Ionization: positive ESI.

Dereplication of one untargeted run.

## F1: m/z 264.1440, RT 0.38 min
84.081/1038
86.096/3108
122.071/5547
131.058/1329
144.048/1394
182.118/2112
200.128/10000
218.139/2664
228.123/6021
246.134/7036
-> C11H22NO6+; most likely C11H21NO6 as [M+H]+. No structure assigned. Likely class: Carboxylic acids and derivatives. Estimated probability 0.97.
Peak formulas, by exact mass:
246.134 = C11H20NO5+
228.123 = C11H18NO4+
218.139 = C10H20NO4+
200.128 = C10H18NO3+
182.118 = C10H16NO2+
86.096 = C5H12N+
84.081 = C5H10N+
Candidates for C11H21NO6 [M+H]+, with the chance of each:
CC(C)CC(NCC(=O)C(O)C(O)CO)C(=O)O, p=0.19
CC(C)CC(NCC1(O)OCC(O)C1O)C(=O)O (in silico), p=0.06
something else, p=0.75

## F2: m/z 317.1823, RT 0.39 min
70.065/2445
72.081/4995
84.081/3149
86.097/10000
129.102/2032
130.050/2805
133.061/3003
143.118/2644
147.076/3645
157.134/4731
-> C13H25N4O5+; most likely C13H24N4O5 as [M+H]+. No structure assigned. Estimated probability 0.97.
Peak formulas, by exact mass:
157.134 = C8H17N2O+
147.076 = C5H11N2O3+
143.118 = C7H15N2O+
133.061 = C4H9N2O3+
130.050 = C5H8NO3+
129.102 = C6H13N2O+
86.097 = C5H12N+
84.081 = C5H10N+
72.081 = C4H10N+
70.065 = C4H8N+

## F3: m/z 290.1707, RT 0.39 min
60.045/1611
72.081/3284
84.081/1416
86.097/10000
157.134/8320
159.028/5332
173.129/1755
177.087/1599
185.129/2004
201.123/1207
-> C12H24N3O5+; most likely C12H23N3O5 as [M+H]+. No structure assigned. Estimated probability 0.97.
Peak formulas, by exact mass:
201.123 = C9H17N2O3+
185.129 = C9H17N2O2+
177.087 = C6H13N2O4+
173.129 = C8H17N2O2+
159.028 = C4H5N3O4+•
157.134 = C8H17N2O+
86.097 = C5H12N+
84.081 = C5H10N+
72.081 = C4H10N+
60.045 = C2H6NO+
Candidates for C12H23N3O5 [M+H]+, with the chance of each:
Leu-Ala-Ser, CC(C)CC(N)C(=O)NC(C)C(=O)NC(CO)C(=O)O, p=0.15
something else, p=0.85

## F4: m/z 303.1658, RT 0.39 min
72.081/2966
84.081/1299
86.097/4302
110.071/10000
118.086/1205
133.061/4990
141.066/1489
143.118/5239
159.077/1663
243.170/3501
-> C12H23N4O5+; most likely C12H22N4O5 as [M+H]+. No structure assigned. Likely class: Polypeptides. Estimated probability 0.94.
Peak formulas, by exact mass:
159.077 = C6H11N2O3+
143.118 = C7H15N2O+
141.066 = C6H9N2O2+
133.061 = C4H9N2O3+
118.086 = C5H12NO2+
110.071 = C5H8N3+
86.097 = C5H12N+
84.081 = C5H10N+
72.081 = C4H10N+

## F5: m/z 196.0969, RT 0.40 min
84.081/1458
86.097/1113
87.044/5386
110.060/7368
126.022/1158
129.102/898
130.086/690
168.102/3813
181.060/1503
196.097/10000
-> C10H14NO3+; most likely C10H13NO3 as [M+H]+. No structure assigned. Estimated probability 0.83.
Peak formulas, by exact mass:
196.097 = precursor
168.102 = C9H14NO2+
130.086 = C6H12NO2+
110.060 = C6H8NO+
87.044 = C4H7O2+
84.081 = C5H10N+

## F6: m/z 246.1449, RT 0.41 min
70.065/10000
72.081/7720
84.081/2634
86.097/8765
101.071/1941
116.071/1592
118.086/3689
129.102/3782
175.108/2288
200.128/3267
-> C10H20N3O4+; most likely C10H19N3O4 as [M+H]+. No structure assigned. Estimated probability 0.97.
Peak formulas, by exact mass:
175.108 = C7H15N2O3+
129.102 = C6H13N2O+
118.086 = C5H12NO2+
116.071 = C5H10NO2+
101.071 = C4H9N2O+
86.097 = C5H12N+
84.081 = C5H10N+
72.081 = C4H10N+
70.065 = C4H8N+
Candidates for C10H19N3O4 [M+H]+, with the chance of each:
Ala-Gly-Val, CC(N)C(=O)NCC(=O)NC(C(=O)O)C(C)C, p=0.16
something else, p=0.84

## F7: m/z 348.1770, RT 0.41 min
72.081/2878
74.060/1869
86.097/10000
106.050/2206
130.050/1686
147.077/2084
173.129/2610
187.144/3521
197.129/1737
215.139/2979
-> C14H26N3O7+; most likely C14H25N3O7 as [M+H]+. No structure assigned. Likely class: Polypeptides. Estimated probability 0.97.
Peak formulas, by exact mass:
215.139 = C10H19N2O3+
197.129 = C10H17N2O2+
187.144 = C9H19N2O2+
173.129 = C8H17N2O2+
147.077 = C5H11N2O3+
130.050 = C5H8NO3+
106.050 = C3H8NO3+
86.097 = C5H12N+
74.060 = C3H8NO+
72.081 = C4H10N+
Candidates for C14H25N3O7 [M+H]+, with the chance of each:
Ile-Thr-Asp, CCC(C)C(N)C(=O)NC(C(=O)NC(CC(=O)O)C(=O)O)C(C)O, p=0.10
Leu-Thr-Asp, CC(C)CC(N)C(=O)NC(C(=O)NC(CC(=O)O)C(=O)O)C(C)O, p=0.07
something else, p=0.83

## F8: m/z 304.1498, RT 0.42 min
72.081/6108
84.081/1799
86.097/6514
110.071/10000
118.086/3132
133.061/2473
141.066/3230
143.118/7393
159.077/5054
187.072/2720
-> C12H22N3O6+; most likely C12H21N3O6 as [M+H]+. No structure assigned. Estimated probability 0.96.
Peak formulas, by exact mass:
187.072 = C7H11N2O4+
159.077 = C6H11N2O3+
143.118 = C7H15N2O+
141.066 = C6H9N2O2+
133.061 = C4H9N2O3+
118.086 = C5H12NO2+
110.071 = C5H8N3+
86.097 = C5H12N+
84.081 = C5H10N+
72.081 = C4H10N+
Candidates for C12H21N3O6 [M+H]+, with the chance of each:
Gly-Ile-Asp, CCC(C)C(NC(=O)CN)C(=O)NC(CC(=O)O)C(=O)O, p=0.09
Gly-Leu-Asp, CC(C)CC(NC(=O)CN)C(=O)NC(CC(=O)O)C(=O)O, p=0.04
something else, p=0.87

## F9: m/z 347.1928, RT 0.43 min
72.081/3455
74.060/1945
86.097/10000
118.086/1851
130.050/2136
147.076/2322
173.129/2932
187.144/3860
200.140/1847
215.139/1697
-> C14H27N4O6+; most likely C14H26N4O6 as [M+H]+. No structure assigned. Estimated probability 0.97.
Peak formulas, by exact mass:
215.139 = C10H19N2O3+
200.140 = C9H18N3O2+
187.144 = C9H19N2O2+
173.129 = C8H17N2O2+
147.076 = C5H11N2O3+
130.050 = C5H8NO3+
118.086 = C5H12NO2+
86.097 = C5H12N+
74.060 = C3H8NO+
72.081 = C4H10N+

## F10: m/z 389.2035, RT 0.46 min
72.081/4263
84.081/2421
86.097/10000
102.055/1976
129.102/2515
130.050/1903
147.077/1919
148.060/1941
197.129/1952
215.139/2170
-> C16H29N4O7+; most likely C16H28N4O7 as [M+H]+. No structure assigned. Estimated probability 0.95.
Peak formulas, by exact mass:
215.139 = C10H19N2O3+
197.129 = C10H17N2O2+
148.060 = C5H10NO4+
147.077 = C5H11N2O3+
130.050 = C5H8NO3+
129.102 = C6H13N2O+
102.055 = C4H8NO2+
86.097 = C5H12N+
84.081 = C5H10N+
72.081 = C4H10N+

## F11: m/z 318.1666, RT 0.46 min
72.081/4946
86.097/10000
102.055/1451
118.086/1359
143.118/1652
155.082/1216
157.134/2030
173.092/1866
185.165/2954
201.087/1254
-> C13H24N3O6+; most likely C13H23N3O6 as [M+H]+. No structure assigned. Estimated probability 0.97.
Peak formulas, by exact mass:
201.087 = C8H13N2O4+
185.165 = C10H21N2O+
173.092 = C7H13N2O3+
157.134 = C8H17N2O+
155.082 = C7H11N2O2+
143.118 = C7H15N2O+
118.086 = C5H12NO2+
102.055 = C4H8NO2+
86.097 = C5H12N+
72.081 = C4H10N+
Candidates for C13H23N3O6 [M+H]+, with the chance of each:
Ala-Val-Glu, CC(N)C(=O)NC(C(=O)NC(CCC(=O)O)C(=O)O)C(C)C, p=0.09
Val-Ala-Glu, CC(NC(=O)C(N)C(C)C)C(=O)NC(CCC(=O)O)C(=O)O, p=0.07
Gly-Ile-Glu, CCC(C)C(NC(=O)CN)C(=O)NC(CCC(=O)O)C(=O)O, p=0.03
something else, p=0.81

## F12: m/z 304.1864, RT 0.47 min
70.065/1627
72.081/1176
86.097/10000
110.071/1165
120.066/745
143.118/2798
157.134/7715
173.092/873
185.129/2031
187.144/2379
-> C13H26N3O5+; most likely C13H25N3O5 as [M+H]+. No structure assigned. Likely class: Polypeptides. Estimated probability 1.00.
Peak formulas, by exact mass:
187.144 = C9H19N2O2+
185.129 = C9H17N2O2+
173.092 = C7H13N2O3+
157.134 = C8H17N2O+
143.118 = C7H15N2O+
120.066 = C4H10NO3+
110.071 = C5H8N3+
86.097 = C5H12N+
72.081 = C4H10N+
70.065 = C4H8N+
Candidates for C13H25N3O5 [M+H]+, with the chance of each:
Ile-Ala-Thr, CCC(C)C(N)C(=O)NC(C)C(=O)NC(C(=O)O)C(C)O, p=0.24
Leu-Ala-Thr, CC(C)CC(N)C(=O)NC(C)C(=O)NC(C(=O)O)C(C)O, p=0.06
something else, p=0.70

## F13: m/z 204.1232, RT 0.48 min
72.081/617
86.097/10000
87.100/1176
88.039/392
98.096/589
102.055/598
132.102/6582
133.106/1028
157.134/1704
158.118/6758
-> Composition C9H18NO4+; not identified further. Likely class: Carboxylic acids and derivatives. Estimated probability 1.00.
Peak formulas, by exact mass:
158.118 = C8H16NO2+
132.102 = C6H14NO2+
102.055 = C4H8NO2+
98.096 = C6H12N+
86.097 = C5H12N+
72.081 = C4H10N+

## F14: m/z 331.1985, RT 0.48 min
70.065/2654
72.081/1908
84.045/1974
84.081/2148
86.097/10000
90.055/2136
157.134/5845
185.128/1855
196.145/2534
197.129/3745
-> C14H27N4O5+; most likely C14H26N4O5 as [M+H]+. No structure assigned. Estimated probability 0.99.
Peak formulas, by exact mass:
197.129 = C10H17N2O2+
196.145 = C10H18N3O+
185.128 = C9H17N2O2+
157.134 = C8H17N2O+
90.055 = C3H8NO2+
86.097 = C5H12N+
84.081 = C5H10N+
84.045 = C4H6NO+
72.081 = C4H10N+
70.065 = C4H8N+
Candidates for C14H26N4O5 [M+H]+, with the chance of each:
Gln-Leu-Ala, CC(C)CC(NC(=O)C(N)CCC(N)=O)C(=O)NC(C)C(=O)O, p=0.12
Gln-Ile-Ala, CCC(C)C(NC(=O)C(N)CCC(N)=O)C(=O)NC(C)C(=O)O, p=0.05
something else, p=0.83

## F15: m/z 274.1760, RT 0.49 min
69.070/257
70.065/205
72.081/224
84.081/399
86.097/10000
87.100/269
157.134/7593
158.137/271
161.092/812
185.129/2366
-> C12H24N3O4+; most likely C12H23N3O4 as [M+H]+. No structure assigned. Likely class: Polypeptides. Estimated probability 0.98.
Peak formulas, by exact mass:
185.129 = C9H17N2O2+
161.092 = C6H13N2O3+
157.134 = C8H17N2O+
86.097 = C5H12N+
Candidates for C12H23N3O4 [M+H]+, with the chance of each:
Ile-Ala-Ala, CCC(C)C(N)C(=O)NC(C)C(=O)NC(C)C(=O)O, p=0.15
Leu-Ala-Ala, CC(C)CC(N)C(=O)NC(C)C(=O)NC(C)C(=O)O, p=0.11
something else, p=0.74

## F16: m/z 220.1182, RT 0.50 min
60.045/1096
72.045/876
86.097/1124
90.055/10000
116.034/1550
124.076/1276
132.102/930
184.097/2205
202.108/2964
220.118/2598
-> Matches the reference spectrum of pantothenic acid. Formula C9H17NO5, ion [M+H]+, structure C(O)C(C)(C)C(O)C(=O)NCCC(=O)O. Class: Organic oxygen compounds / Organooxygen compounds.
Peak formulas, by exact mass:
220.118 = precursor
202.108 = C9H16NO4+
184.097 = C9H14NO3+
124.076 = C7H10NO+
116.034 = C4H6NO3+
90.055 = C3H8NO2+
86.097 = C5H12N+
72.045 = C3H6NO+

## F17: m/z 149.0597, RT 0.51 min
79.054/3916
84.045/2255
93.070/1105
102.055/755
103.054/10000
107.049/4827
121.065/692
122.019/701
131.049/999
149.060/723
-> Composition C9H9O2+; not identified further. Possibly formed in the source. Estimated probability 1.00.
Peak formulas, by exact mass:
149.060 = precursor
131.049 = C9H7O+
121.065 = C8H9O+
107.049 = C7H7O+
103.054 = C8H7+
93.070 = C7H9+
79.054 = C6H7+

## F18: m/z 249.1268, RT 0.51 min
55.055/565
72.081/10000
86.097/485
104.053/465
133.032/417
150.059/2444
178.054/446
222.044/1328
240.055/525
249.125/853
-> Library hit: S(C)CCC(NC(=O)C(N)C(C)C)C(=O)O; C10H20N2O3S; [M+H]+. Belongs to Organic acids and derivatives / Carboxylic acids and derivatives.
Peak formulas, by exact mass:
249.125 = precursor
150.059 = C5H12NO2S+
133.032 = C5H9O2S+
104.053 = C4H10NS+
86.097 = C5H12N+
72.081 = C4H10N+ valine immonium
55.055 = C4H7+

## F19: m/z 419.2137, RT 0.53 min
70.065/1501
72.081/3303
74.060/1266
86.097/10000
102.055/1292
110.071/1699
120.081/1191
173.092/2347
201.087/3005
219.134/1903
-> C17H31N4O8+; most likely C17H30N4O8 as [M+H]+. No structure assigned. Likely class: Polypeptides. Estimated probability 0.94.
Peak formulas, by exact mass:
219.134 = C9H19N2O4+
201.087 = C8H13N2O4+
173.092 = C7H13N2O3+
120.081 = C8H10N+
110.071 = C5H8N3+
102.055 = C4H8NO2+
86.097 = C5H12N+
74.060 = C3H8NO+
72.081 = C4H10N+
70.065 = C4H8N+

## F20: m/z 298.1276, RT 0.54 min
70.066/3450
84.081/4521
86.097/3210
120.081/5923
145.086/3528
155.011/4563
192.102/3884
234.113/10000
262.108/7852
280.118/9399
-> C14H20NO6+; most likely C14H19NO6 as [M+H]+. No structure assigned. Estimated probability 0.95.
Peak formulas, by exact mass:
280.118 = C14H18NO5+
262.108 = C14H16NO4+
234.113 = C13H16NO3+
192.102 = C11H14NO2+
145.086 = C7H13O3+
120.081 = C8H10N+
86.097 = C5H12N+
84.081 = C5H10N+
70.066 = C4H8N+
Candidates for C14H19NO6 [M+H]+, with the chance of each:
O=C(O)C(Cc1ccccc1)NCC1(O)OCC(O)C1O, p=0.15
O=C(O)C(Cc1ccccc1)NCC(=O)C(O)C(O)CO, p=0.13
something else, p=0.72

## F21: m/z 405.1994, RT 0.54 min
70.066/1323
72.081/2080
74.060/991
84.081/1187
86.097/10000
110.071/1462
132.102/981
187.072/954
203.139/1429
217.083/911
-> C16H29N4O8+; most likely C16H28N4O8 as [M+H]+. No structure assigned. Likely class: Polypeptides. Estimated probability 0.90.
Peak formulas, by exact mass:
217.083 = C8H13N2O5+
203.139 = C9H19N2O3+
187.072 = C7H11N2O4+
132.102 = C6H14NO2+
110.071 = C5H8N3+
86.097 = C5H12N+
84.081 = C5H10N+
74.060 = C3H8NO+
72.081 = C4H10N+
70.066 = C4H8N+

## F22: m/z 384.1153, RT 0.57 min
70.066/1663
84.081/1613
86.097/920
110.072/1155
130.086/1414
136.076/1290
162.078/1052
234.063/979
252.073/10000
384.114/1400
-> S-N6-succinyladenosine, O=C(O)CC(Nc1ncnc2c1ncn2C1OC(CO)C(O)C1O)C(=O)O; C14H17N5O8, [M+H]+. No standard was run. Likely class: Purine nucleosides. Estimated probability 0.93.
Peak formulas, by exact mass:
384.114 = precursor
252.073 = C9H10N5O4+
234.063 = C9H8N5O3+
162.078 = C7H8N5+
136.076 = C8H10NO+
130.086 = C6H12NO2+
110.072 = C5H8N3+
86.097 = C5H12N+
84.081 = C5H10N+
70.066 = C4H8N+
Candidates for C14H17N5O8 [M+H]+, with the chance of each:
S-N6-succinyladenosine, O=C(O)CC(Nc1ncnc2c1ncn2C1OC(CO)C(O)C1O)C(=O)O, p=0.93
something else, p=0.07

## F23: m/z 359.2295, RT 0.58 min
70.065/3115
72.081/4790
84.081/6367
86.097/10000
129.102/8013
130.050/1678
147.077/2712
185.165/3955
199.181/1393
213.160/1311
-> C16H31N4O5+; most likely C16H30N4O5 as [M+H]+. No structure assigned. Likely class: Polypeptides. Estimated probability 0.98.
Peak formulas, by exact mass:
213.160 = C11H21N2O2+
199.181 = C11H23N2O+
185.165 = C10H21N2O+
147.077 = C5H11N2O3+
130.050 = C5H8NO3+
129.102 = C6H13N2O+
86.097 = C5H12N+
84.081 = C5H10N+
72.081 = C4H10N+
70.065 = C4H8N+

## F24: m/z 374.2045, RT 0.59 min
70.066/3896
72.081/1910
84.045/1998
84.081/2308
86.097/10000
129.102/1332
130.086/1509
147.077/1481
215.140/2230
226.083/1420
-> C15H28N5O6+; most likely C15H27N5O6 as [M+H]+. No structure assigned. Likely class: Polypeptides. Estimated probability 0.98.
Peak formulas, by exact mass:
226.083 = C9H12N3O4+
215.140 = C10H19N2O3+
147.077 = C5H11N2O3+
130.086 = C6H12NO2+
129.102 = C6H13N2O+
86.097 = C5H12N+
84.081 = C5H10N+
84.045 = C4H6NO+
72.081 = C4H10N+
70.066 = C4H8N+

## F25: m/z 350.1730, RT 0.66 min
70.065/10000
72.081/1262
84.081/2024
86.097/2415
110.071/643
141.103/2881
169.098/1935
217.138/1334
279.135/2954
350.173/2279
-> C17H24N3O5+; most likely C17H23N3O5 as [M+H]+. No structure assigned. Estimated probability 0.93.
Peak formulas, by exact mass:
350.173 = precursor
279.135 = C14H19N2O4+
169.098 = C8H13N2O2+
141.103 = C7H13N2O+
110.071 = C5H8N3+
86.097 = C5H12N+
84.081 = C5H10N+
72.081 = C4H10N+
70.065 = C4H8N+
Candidates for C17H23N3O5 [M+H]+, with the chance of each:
Ala-Pro-Tyr, CC(N)C(=O)N1CCCC1C(=O)NC(Cc1ccc(O)cc1)C(=O)O, p=0.10
something else, p=0.90

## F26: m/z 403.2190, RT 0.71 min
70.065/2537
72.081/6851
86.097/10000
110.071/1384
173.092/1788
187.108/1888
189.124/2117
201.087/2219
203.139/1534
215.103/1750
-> C17H31N4O7+; most likely C17H30N4O7 as [M+H]+. No structure assigned. Estimated probability 0.94.
Peak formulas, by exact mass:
215.103 = C9H15N2O4+
203.139 = C9H19N2O3+
201.087 = C8H13N2O4+
189.124 = C8H17N2O3+
187.108 = C8H15N2O3+
173.092 = C7H13N2O3+
110.071 = C5H8N3+
86.097 = C5H12N+
72.081 = C4H10N+
70.065 = C4H8N+

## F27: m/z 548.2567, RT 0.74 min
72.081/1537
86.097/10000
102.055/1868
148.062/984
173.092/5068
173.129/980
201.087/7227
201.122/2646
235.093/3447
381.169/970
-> C22H38N5O11+; most likely C22H37N5O11 as [M+H]+. No structure assigned. Likely class: Polypeptides. Estimated probability 0.99.
Peak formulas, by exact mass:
235.093 = C8H15N2O6+
201.087 = C8H13N2O4+
173.129 = C8H17N2O2+
173.092 = C7H13N2O3+
102.055 = C4H8NO2+
86.097 = C5H12N+
72.081 = C4H10N+

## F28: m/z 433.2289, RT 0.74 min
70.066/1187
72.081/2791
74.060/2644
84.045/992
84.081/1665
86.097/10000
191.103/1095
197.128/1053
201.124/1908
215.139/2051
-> C18H33N4O8+; most likely C18H32N4O8 as [M+H]+. No structure assigned. Estimated probability 0.96.
Peak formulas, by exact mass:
215.139 = C10H19N2O3+
201.124 = C9H17N2O3+
197.128 = C10H17N2O2+
191.103 = C7H15N2O4+
86.097 = C5H12N+
84.081 = C5H10N+
84.045 = C4H6NO+
74.060 = C3H8NO+
72.081 = C4H10N+
70.066 = C4H8N+

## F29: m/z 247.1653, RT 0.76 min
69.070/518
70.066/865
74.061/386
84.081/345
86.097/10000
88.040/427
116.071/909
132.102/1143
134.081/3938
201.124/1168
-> Composition C11H23N2O4+; not identified further. Likely class: Carboxylic acids and derivatives. Estimated probability 1.00.
Peak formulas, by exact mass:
201.124 = C9H17N2O3+
134.081 = C5H12NO3+
132.102 = C6H14NO2+
116.071 = C5H10NO2+
88.040 = C3H6NO2+
86.097 = C5H12N+
70.066 = C4H8N+
69.070 = C5H9+

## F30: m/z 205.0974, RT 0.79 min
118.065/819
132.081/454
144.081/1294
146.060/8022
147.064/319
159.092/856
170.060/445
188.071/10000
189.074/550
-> Neutral formula C11H12N2O2 ([M+H]+); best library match Tryptophan, SMILES NC(Cc1c[nH]c2ccccc12)C(=O)O. Could also be O=C(O)CNCc1c[nH]c2ccccc12. Belongs to Organoheterocyclic compounds > Indoles and derivatives.
Peak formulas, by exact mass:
188.071 = C11H10NO2+
170.060 = C11H8NO+
159.092 = C10H11N2+
146.060 = C9H8NO+
144.081 = C10H10N+
132.081 = C9H10N+
118.065 = C8H8N+

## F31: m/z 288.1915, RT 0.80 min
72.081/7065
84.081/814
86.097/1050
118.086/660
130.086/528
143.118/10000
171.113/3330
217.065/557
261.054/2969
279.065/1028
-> C13H26N3O4+; most likely C13H25N3O4 as [M+H]+. No structure assigned. Estimated probability 0.94.
Peak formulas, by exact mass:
171.113 = C8H15N2O2+
143.118 = C7H15N2O+
130.086 = C6H12NO2+
118.086 = C5H12NO2+
86.097 = C5H12N+
84.081 = C5H10N+
72.081 = C4H10N+
Candidates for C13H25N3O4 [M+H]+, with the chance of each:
Ala-Val-Val, CC(N)C(=O)NC(C(=O)NC(C(=O)O)C(C)C)C(C)C, p=0.35
Val-Ala-Val, CC(NC(=O)C(N)C(C)C)C(=O)NC(C(=O)O)C(C)C, p=0.04
something else, p=0.61

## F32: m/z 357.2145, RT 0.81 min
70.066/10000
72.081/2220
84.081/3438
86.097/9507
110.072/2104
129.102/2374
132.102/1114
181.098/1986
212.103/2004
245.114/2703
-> C16H29N4O5+; most likely C16H28N4O5 as [M+H]+. No structure assigned. Estimated probability 0.97.
Peak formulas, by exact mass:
245.114 = C10H17N2O5+
212.103 = C9H14N3O3+
181.098 = C9H13N2O2+
132.102 = C6H14NO2+
129.102 = C6H13N2O+
110.072 = C5H8N3+
86.097 = C5H12N+
84.081 = C5H10N+
72.081 = C4H10N+
70.066 = C4H8N+

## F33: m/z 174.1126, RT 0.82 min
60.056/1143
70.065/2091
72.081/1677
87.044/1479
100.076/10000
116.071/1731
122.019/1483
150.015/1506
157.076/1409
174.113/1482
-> C8H16NO3+; most likely C8H15NO3 as [M+H]+. No structure assigned. Estimated probability 0.98.
Peak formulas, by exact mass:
174.113 = precursor
116.071 = C5H10NO2+
100.076 = C5H10NO+
87.044 = C4H7O2+
72.081 = C4H10N+
70.065 = C4H8N+
Candidates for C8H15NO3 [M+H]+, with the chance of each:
methyl 3-morpholin-4-ylpropanoate, COC(=O)CCN1CCOCC1, p=0.39
1-hydroxy-4-morpholin-4-ylbutan-2-one, O=C(CO)CCN1CCOCC1, p=0.06
something else, p=0.55

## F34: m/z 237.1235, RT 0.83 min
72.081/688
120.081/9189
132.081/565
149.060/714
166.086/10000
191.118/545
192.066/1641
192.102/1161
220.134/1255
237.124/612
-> Composition C12H17N2O3+; not identified further. Likely class: Carboxylic acids and derivatives. Estimated probability 1.00.
Peak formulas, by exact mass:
237.124 = precursor
192.102 = C11H14NO2+
192.066 = C10H10NO3+
191.118 = C11H15N2O+
166.086 = C9H12NO2+
149.060 = C9H9O2+
132.081 = C9H10N+
120.081 = C8H10N+
72.081 = C4H10N+
Candidates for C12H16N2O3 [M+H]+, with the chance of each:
Ala-phe, CC(N)C(=O)NC(Cc1ccccc1)C(=O)O, p=0.29
2-(ethylcarbamoylamino)-3-phenylpropanoic acid, CCNC(=O)NC(Cc1ccccc1)C(=O)O, p=0.08
beta-Ala-Phe, NCCC(=O)NC(Cc1ccccc1)C(=O)O, p=0.03
something else, p=0.60

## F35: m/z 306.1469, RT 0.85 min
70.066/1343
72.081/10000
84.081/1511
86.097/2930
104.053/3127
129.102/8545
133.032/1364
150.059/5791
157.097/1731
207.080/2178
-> C12H24N3O4S+; most likely C12H23N3O4S as [M+H]+. No structure assigned. Likely class: Carboxylic acids and derivatives. Estimated probability 0.99.
Peak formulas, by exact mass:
207.080 = C7H15N2O3S+
157.097 = C7H13N2O2+
150.059 = C5H12NO2S+
133.032 = C5H9O2S+
129.102 = C6H13N2O+
104.053 = C4H10NS+
86.097 = C5H12N+
84.081 = C5H10N+
72.081 = C4H10N+
70.066 = C4H8N+
Candidates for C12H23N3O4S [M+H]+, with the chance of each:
Val-Gly-Met, CSCCC(NC(=O)CNC(=O)C(N)C(C)C)C(=O)O, p=0.23
Gly-Val-Met, CSCCC(NC(=O)C(NC(=O)CN)C(C)C)C(=O)O, p=0.10
something else, p=0.67

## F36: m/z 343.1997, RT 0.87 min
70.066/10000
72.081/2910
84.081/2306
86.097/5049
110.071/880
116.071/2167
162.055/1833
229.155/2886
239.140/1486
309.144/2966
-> C15H27N4O5+; most likely C15H26N4O5 as [M+H]+. No structure assigned. Estimated probability 0.93.
Peak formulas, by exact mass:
239.140 = C12H19N2O3+
229.155 = C11H21N2O3+
162.055 = C9H8NO2+
116.071 = C5H10NO2+
110.071 = C5H8N3+
86.097 = C5H12N+
84.081 = C5H10N+
72.081 = C4H10N+
70.066 = C4H8N+

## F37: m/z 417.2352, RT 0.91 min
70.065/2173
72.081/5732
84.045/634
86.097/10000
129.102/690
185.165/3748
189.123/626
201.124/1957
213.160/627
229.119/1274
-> C18H33N4O7+; most likely C18H32N4O7 as [M+H]+. No structure assigned. Estimated probability 0.90.
Peak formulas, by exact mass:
229.119 = C10H17N2O4+
213.160 = C11H21N2O2+
201.124 = C9H17N2O3+
189.123 = C8H17N2O3+
185.165 = C10H21N2O+
129.102 = C6H13N2O+
86.097 = C5H12N+
84.045 = C4H6NO+
72.081 = C4H10N+
70.065 = C4H8N+

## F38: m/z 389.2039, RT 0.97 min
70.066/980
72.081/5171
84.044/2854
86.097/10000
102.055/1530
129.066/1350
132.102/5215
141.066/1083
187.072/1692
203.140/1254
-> C16H29N4O7+; most likely C16H28N4O7 as [M+H]+. No structure assigned. Estimated probability 0.98.
Peak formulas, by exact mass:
203.140 = C9H19N2O3+
187.072 = C7H11N2O4+
141.066 = C6H9N2O2+
132.102 = C6H14NO2+
129.066 = C5H9N2O2+
102.055 = C4H8NO2+
86.097 = C5H12N+
84.044 = C4H6NO+
72.081 = C4H10N+
70.066 = C4H8N+
Candidates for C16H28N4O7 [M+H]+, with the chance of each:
Gln-Glu-Ile, CCC(C)C(NC(=O)C(CCC(=O)O)NC(=O)C(N)CCC(N)=O)C(=O)O, p=0.06
Glu-Gln-Ile, CCC(C)C(NC(=O)C(CCC(N)=O)NC(=O)C(N)CCC(=O)O)C(=O)O, p=0.04
something else, p=0.90
